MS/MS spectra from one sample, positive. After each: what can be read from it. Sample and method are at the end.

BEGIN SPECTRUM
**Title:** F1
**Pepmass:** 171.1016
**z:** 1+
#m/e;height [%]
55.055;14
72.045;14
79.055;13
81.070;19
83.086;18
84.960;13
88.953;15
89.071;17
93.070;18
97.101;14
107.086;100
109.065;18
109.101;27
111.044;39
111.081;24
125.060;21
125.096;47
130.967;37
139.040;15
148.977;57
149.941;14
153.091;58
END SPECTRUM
Ion C9H15O3+, likely [M+H]+ of C9H14O3; structure open. Eluted at 1.3 min.
Peak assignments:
- m/z 55.055 C4H7+ loss of C5H8O3
- m/z 79.055 C6H7+ loss of C3H8O3
- m/z 81.070 C6H9+ loss of C3H6O3
- m/z 83.086 C6H11+ loss of C3H4O3
- m/z 93.070 C7H9+ loss of C2H6O3
- m/z 97.101 C7H13+ loss of C2H2O3
- m/z 107.086 C8H11+ loss of CH2O2 + H2O
- m/z 109.065 C7H9O+ loss of C2H6O2
- m/z 109.101 C8H13+ loss of CH2O3
- m/z 111.044 C6H7O2+ loss of C3H8O
- m/z 111.081 C7H11O+ loss of C2H4O2
- m/z 125.060 C7H9O2+ loss of C2H6O
- m/z 125.096 C8H13O+ loss of CH2O2
- m/z 153.091 C9H13O2+ loss of H2O

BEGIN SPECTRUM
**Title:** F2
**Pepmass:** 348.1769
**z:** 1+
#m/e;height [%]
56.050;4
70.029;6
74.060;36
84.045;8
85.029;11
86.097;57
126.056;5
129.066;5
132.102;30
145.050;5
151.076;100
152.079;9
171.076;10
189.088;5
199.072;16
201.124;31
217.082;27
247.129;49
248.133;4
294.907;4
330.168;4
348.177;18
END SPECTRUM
Ion C14H26N3O7+, likely [M+H]+ of C14H25N3O7; structure open. Eluted at 1.0 min.
Chance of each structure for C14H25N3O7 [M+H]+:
- 0.16 Thr-Asp-Ile, CCC(C)C(NC(=O)C(CC(=O)O)NC(=O)C(N)C(C)O)C(=O)O
- 0.05 Thr-Asp-Leu, CC(C)CC(NC(=O)C(CC(=O)O)NC(=O)C(N)C(C)O)C(=O)O
- 0.79 not listed
Peak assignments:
- m/z 56.050 C3H6N+
- m/z 70.029 C3H4NO+
- m/z 74.060 C3H8NO+
- m/z 84.045 C4H6NO+
- m/z 85.029 C4H5O2+
- m/z 86.097 C5H12N+
- m/z 126.056 C6H8NO2+
- m/z 129.066 C5H9N2O2+
- m/z 132.102 C6H14NO2+
- m/z 145.050 C6H9O4+
- m/z 151.076 C9H11O2+ loss of C5H15N3O5
- m/z 171.076 C7H11N2O3+ loss of C7H15NO4
- m/z 189.088 C7H13N2O4+ loss of C7H13NO3
- m/z 199.072 C8H11N2O4+ loss of C6H15NO3
- m/z 201.124 C9H17N2O3+ loss of C5H9NO4
- m/z 217.082 C8H13N2O5+ loss of C6H13NO2
- m/z 247.129 C10H19N2O5+ loss of C4H7NO2
- m/z 348.177 C14H26N3O7+ (precursor)

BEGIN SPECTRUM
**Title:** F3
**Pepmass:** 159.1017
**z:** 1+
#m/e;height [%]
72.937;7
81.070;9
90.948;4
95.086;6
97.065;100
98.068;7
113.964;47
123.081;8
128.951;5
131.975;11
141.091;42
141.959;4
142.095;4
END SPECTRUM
Ion C8H15O3+, likely [M+H]+ of C8H14O3; structure open. Eluted at 1.2 min.
Peak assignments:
- m/z 81.070 C6H9+ loss of C2H6O3
- m/z 95.086 C7H11+ loss of CH2O2 + H2O
- m/z 97.065 C6H9O+ loss of C2H6O2
- m/z 123.081 C8H11O+ loss of 2 H2O
- m/z 141.091 C8H13O2+ loss of H2O

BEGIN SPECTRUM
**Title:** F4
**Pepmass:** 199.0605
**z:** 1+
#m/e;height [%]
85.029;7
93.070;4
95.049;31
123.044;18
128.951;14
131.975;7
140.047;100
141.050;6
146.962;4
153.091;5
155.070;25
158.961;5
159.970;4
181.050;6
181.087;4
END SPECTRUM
C9H10O5, [M+H]+: Syringic acid or an isomer (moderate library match). COc1cc(C(=O)O)cc(OC)c1O. Class: Benzene and substituted derivatives. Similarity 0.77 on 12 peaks. Eluted at 1.0 min.
Peak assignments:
- m/z 95.049 C6H7O+ loss of C3H4O4
- m/z 123.044 C7H7O2+ loss of C2H4O3
- m/z 140.047 C7H8O3+•
- m/z 155.070 C8H11O3+ loss of CO2
- m/z 181.050 C9H9O4+ loss of H2O

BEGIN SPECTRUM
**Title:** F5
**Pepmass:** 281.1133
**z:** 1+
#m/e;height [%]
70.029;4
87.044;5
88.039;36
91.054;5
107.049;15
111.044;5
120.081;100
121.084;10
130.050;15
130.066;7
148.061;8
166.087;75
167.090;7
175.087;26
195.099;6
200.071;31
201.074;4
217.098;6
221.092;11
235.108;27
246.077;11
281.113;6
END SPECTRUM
Formula C13H16N2O5, ion [M+H]+. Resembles Asp-Phe (NC(CC(=O)O)C(O)=NC(Cc1ccccc1)C(=O)O) but not peak for peak; possibly an isomer. Compound class: Organic acids and derivatives / Carboxylic acids and derivatives. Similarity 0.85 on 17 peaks. Eluted at 1.2 min.
Peak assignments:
- m/z 70.029 C3H4NO+
- m/z 88.039 C3H6NO2+ loss of C10H11NO3
- m/z 91.054 C7H7+ loss of C6H10N2O5
- m/z 107.049 C7H7O+ loss of C6H10N2O4
- m/z 120.081 C8H10N+ loss of C5H7NO5
- m/z 130.066 C9H8N+ loss of C4H9NO5
- m/z 166.087 C9H12NO2+ loss of C4H5NO3
- m/z 175.087 C10H11N2O+ loss of C3H6O4
- m/z 200.071 C12H10NO2+ loss of CH7NO3
- m/z 217.098 C12H13N2O2+ loss of CH2O2 + H2O
- m/z 221.092 C11H13N2O3+ loss of C2H4O2
- m/z 235.108 C12H15N2O3+ loss of CH2O2
- m/z 246.077 C13H12NO4+ loss of H2O + NH3
- m/z 281.113 C13H17N2O5+ (precursor)

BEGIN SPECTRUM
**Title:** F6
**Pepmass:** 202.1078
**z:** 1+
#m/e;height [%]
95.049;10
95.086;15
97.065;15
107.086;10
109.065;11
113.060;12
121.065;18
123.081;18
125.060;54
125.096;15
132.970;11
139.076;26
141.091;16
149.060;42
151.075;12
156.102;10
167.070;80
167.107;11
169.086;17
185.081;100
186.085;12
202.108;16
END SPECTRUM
Composition C9H16NO4+; not identified further. Eluted at 1.2 min.
Peak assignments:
- m/z 95.049 C6H7O+ loss of C3H9NO3
- m/z 95.086 C7H11+ loss of C2H5NO4
- m/z 97.065 C6H9O+ loss of C3H7NO3
- m/z 107.086 C8H11+ loss of CH5NO4
- m/z 109.065 C7H9O+ loss of C2H7NO3
- m/z 113.060 C6H9O2+ loss of C3H7NO2
- m/z 121.065 C8H9O+ loss of CH7NO3
- m/z 123.081 C8H11O+ loss of CH5NO3
- m/z 125.060 C7H9O2+ loss of C2H7NO2
- m/z 125.096 C8H13O+ loss of CH3NO3
- m/z 139.076 C8H11O2+ loss of CH5NO2
- m/z 141.091 C8H13O2+ loss of CH3NO2
- m/z 149.060 C9H9O2+ loss of 2 H2O + NH3
- m/z 156.102 C8H14NO2+ loss of CH2O2
- m/z 167.070 C9H11O3+ loss of H2O + NH3
- m/z 185.081 C9H13O4+ loss of NH3
- m/z 202.108 C9H16NO4+ (precursor)

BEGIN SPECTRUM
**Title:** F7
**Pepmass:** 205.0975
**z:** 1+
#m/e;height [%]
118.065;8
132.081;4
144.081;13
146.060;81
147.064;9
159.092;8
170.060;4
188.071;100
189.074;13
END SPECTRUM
C11H12N2O2, seen as [M+H]+. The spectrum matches Tryptophan, NC(Cc1c[nH]c2ccccc12)C(=O)O (MSI level 2). Ambiguous: O=C(O)CNCc1c[nH]c2ccccc12 fits too. (Indoles and derivatives). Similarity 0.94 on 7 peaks. Eluted at 1.1 min.
Peak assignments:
- m/z 118.065 C8H8N+ loss of C3H5NO2
- m/z 132.081 C9H10N+ loss of C2H3NO2
- m/z 144.081 C10H10N+ loss of CH3NO2
- m/z 146.060 C9H8NO+ loss of C2H5NO
- m/z 159.092 C10H11N2+ loss of CH2O2
- m/z 170.060 C11H8NO+ loss of H2O + NH3
- m/z 188.071 C11H10NO2+ loss of NH3

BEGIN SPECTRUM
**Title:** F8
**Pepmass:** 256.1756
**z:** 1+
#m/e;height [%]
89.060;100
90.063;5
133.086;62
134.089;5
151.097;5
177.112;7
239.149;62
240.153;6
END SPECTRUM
pentaethylene glycol, OCCOCCOCCOCCOCCO; C10H22O6, [M+NH4]+. No standard was run. Likely class: Organooxygen compounds. Eluted at 1.0 min.
Chance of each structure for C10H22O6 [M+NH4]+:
- 0.91 pentaethylene glycol, OCCOCCOCCOCCOCCO
- 0.09 not listed
Peak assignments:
- m/z 89.060 C4H9O2+ loss of C6H17NO4
- m/z 133.086 C6H13O3+ loss of C4H13NO3
- m/z 151.097 C6H15O4+ loss of C4H11NO2
- m/z 177.112 C8H17O4+ loss of C2H9NO2
- m/z 239.149 C10H23O6+ loss of NH3

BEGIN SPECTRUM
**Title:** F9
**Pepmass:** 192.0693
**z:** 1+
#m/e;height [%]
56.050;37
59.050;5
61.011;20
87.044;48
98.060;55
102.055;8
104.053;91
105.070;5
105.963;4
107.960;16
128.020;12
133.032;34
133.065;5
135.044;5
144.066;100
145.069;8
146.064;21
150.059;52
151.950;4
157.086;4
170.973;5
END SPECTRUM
[M+H]+ of N-acetyl-dl-methionine (C7H13NO3S); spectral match. O=C(C)NC(CCSC)C(=O)O Ambiguous: CCCC(=O)NC(CS)C(=O)O fits too. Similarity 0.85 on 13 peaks. Eluted at 1.2 min.
Peak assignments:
- m/z 56.050 C3H6N+ loss of C4H8O3S
- m/z 61.011 C2H5S+ loss of C5H9NO3
- m/z 98.060 C5H8NO+ loss of C2H6O2S
- m/z 102.055 C4H8NO2+ loss of C3H6OS
- m/z 104.053 C4H10NS+ loss of C3H4O3
- m/z 133.032 C5H9O2S+ loss of C2H5NO
- m/z 144.066 C6H10NO3+ loss of CH4S
- m/z 146.064 C6H12NOS+ loss of CH2O2
- m/z 150.059 C5H12NO2S+ loss of C2H2O

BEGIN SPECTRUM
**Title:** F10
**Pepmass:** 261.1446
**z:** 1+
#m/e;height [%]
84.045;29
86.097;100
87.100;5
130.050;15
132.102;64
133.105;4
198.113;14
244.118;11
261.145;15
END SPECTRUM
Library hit: gamma-Glutamylleucine; C11H20N2O5; [M+H]+; CC(C)CC(N=C(O)CCC(N)C(=O)O)C(=O)O. Stereochemistry is not determined. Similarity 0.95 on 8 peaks. Eluted at 1.0 min.
Peak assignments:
- m/z 84.045 C4H6NO+ loss of C7H15NO4
- m/z 86.097 C5H12N+ loss of C6H9NO5
- m/z 130.050 C5H8NO3+ loss of C6H13NO2
- m/z 132.102 C6H14NO2+ loss of C5H7NO3
- m/z 198.113 C10H16NO3+ loss of CH5NO2
- m/z 244.118 C11H18NO5+ loss of NH3
- m/z 261.145 C11H21N2O5+ (precursor)

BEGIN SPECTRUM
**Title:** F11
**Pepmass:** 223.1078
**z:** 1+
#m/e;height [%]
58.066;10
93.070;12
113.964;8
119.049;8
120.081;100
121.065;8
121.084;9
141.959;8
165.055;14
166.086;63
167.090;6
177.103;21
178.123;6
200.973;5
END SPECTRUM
Glycyl-L-phenylalanine, C11H14N2O3, [M+H]+, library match (level 2). SMILES NCC(=O)NC(Cc1ccccc1)C(=O)O Isomers are not excluded. Belongs to Organic acids and derivatives / Carboxylic acids and derivatives. Eluted at 1.0 min.
Peak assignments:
- m/z 58.066 C3H8N+ loss of C8H7NO3
- m/z 93.070 C7H9+ loss of C4H6N2O3
- m/z 119.049 C8H7O+ loss of C3H8N2O2
- m/z 120.081 C8H10N+ phenylalanine immonium
- m/z 121.065 C8H9O+ loss of C3H6N2O2
- m/z 165.055 C9H9O3+ loss of C2H6N2
- m/z 166.086 C9H12NO2+ loss of C2H3NO
- m/z 177.103 C10H13N2O+ loss of CH2O2

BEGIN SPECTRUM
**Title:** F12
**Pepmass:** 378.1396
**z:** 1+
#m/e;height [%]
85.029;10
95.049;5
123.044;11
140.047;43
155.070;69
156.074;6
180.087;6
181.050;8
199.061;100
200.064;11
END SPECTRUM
[M+NH4]+ of C15H20O10: Glucosyringic acid, COc1cc(C(=O)O)cc(OC)c1OC1OC(CO)C(O)C(O)C1O, or an isomer much like it. Likely class: Tannins. Eluted at 1.0 min.
Chance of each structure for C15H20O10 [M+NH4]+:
- 0.40 Glucosyringic acid, COc1cc(C(=O)O)cc(OC)c1OC1OC(CO)C(O)C(O)C1O
- 0.12 Benzoic acid + 1O, 2MeO, O-Hex, COc1cc(C(=O)OC2OC(CO)C(O)C(O)C2O)cc(OC)c1O
- 0.48 not listed
Peak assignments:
- m/z 85.029 C4H5O2+
- m/z 95.049 C6H7O+
- m/z 123.044 C7H7O2+
- m/z 140.047 C7H8O3+•
- m/z 155.070 C8H11O3+
- m/z 180.087 C6H14NO5+ loss of C9H10O5
- m/z 181.050 C9H9O4+ loss of C6H15NO6
- m/z 199.061 C9H11O5+ loss of C6H13NO5

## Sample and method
Organism or sample type: Homo sapiens
Instrument: Q Exactive
Study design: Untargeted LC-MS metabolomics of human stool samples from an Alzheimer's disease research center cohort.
Run details: material: stool
Project: U19 Stanford ADRC Samples
